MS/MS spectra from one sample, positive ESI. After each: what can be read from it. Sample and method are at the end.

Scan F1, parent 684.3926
230.1137:999 243.1340:651 356.2181:462 213.0870:85[C9H13N2O4+] 185.1648:69[C10H21N2O+] 357.2216:58 427.2914:54 215.1393:53[C10H19N2O3+] 329.1822:53 231.1174:50 133.0609:38 342.2029:38 244.1377:36 213.1598:31 455.2847:29 328.2233:20
Identity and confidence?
C31H54N7O10+; most likely C31H53N7O10 as [M+H]+. No structure assigned. Likely class: Carboxylic acids and derivatives. Retention 167 s.

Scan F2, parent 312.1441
248.1281:999[C14H18NO3+ (loss of CH2O2 + H2O)] 266.1387:829[C14H20NO4+ (loss of CH2O2)] 294.1339:340[C15H20NO5+ (loss of H2O)] 218.1176:150[C13H16NO2+ (loss of C2H6O4)] 264.1230:128[C14H18NO4+ (loss of CH4O2)] 210.0760:71[C10H12NO4+ (loss of C5H10O2)] 249.1315:69 267.1422:61 154.0736:41 276.1228:35 295.1378:31 192.0653:29 180.0656:27 312.1441:20[precursor]
Annotation?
C15H22NO6+; most likely C15H21NO6 as [M+H]+. No structure assigned. Likely class: Carboxylic acids and derivatives. Retention 170 s.
Ranked candidates for C15H21NO6 [M+H]+: 8% CC(C)CC(C(=O)O)n1c(O)c2c(c1O)C1CC2C(O)C1O (in silico); 4% Domoic acid, CC(=CC=CC(C)C(=O)O)C1CNC(C(=O)O)C1CC(=O)O; 88% none of these

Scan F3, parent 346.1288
282.1124:999[C17H16NO3+ (loss of CH2O2 + H2O)] 300.1230:576[C17H18NO4+ (loss of CH2O2)] 252.1018:236[C16H14NO2+ (loss of C2H6O4)] 328.1179:235[C18H18NO5+ (loss of H2O)] 298.1072:166[C17H16NO4+ (loss of CH4O2)] 283.1161:86 188.0705:77[C11H10NO2+ (loss of C7H10O4)] 301.1257:43 284.1126:27 329.1216:24 253.1052:23 310.1071:22
Which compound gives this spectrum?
C18H20NO6+; most likely C18H19NO6 as [M+H]+. No structure assigned. Retention 184 s.
Ranked candidates for C18H19NO6 [M+H]+: 8% O=C(O)C(Cc1ccccc1)N1C(=O)C2C3CCC(O3)C2(CO)C1=O (in silico); 6% O=C(O)C(Cc1ccccc1)NC(Cc1ccc(O)c(O)c1)C(=O)O; 86% none of these

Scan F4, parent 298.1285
180.1018:999[C10H14NO2+ (loss of C4H6O4)] 280.1179:157[C14H18NO5+ (loss of H2O)] 180.0656:144[C9H10NO3+ (loss of C5H10O3)] 234.1124:81[C13H16NO3+ (loss of CH2O2 + H2O)] 226.1074:72[C11H16NO4+ (loss of C3H4O2)] 252.1229:62[C13H18NO4+ (loss of CH2O2)] 181.1052:55 222.1123:20 298.1285:20[precursor]
Best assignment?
C14H20NO6+; most likely C14H19NO6 as [M+H]+. No structure assigned. Retention 186 s.

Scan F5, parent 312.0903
218.0812:999[C12H12NO3+ (loss of C2H6O2S)] 188.0706:266[C11H10NO2+ (loss of C3H8O3S)] 312.0899:203[precursor] 294.0793:194[C14H16NO4S+ (loss of H2O)] 220.0604:183[C11H10NO4+ (loss of C3H8OS)] 133.0317:182[C5H9O2S+ (loss of C9H9NO3)] 264.0865:157[C13H14NO5+ (loss of CH4S)] 282.0794:129[C13H16NO4S+ (loss of CH2O)] 176.0706:82[C10H10NO2+ (loss of C4H8O3S)] 219.0847:67 266.0845:39 248.0740:37 234.0759:35 162.0550:34 164.0706:30 200.0704:23 246.0760:22
Best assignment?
C14H18NO5S+; most likely C14H17NO5S as [M+H]+. No structure assigned. Likely class: Carboxylic acids and derivatives. Retention 189 s.

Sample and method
Organism: Streptomyces sp.
Mass spectrometer: Q Exactive
Medium: ISP-2 agar
Method: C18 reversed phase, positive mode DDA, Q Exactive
Time: 14 days
Extract: methanol
Material: culture extract
Dataset: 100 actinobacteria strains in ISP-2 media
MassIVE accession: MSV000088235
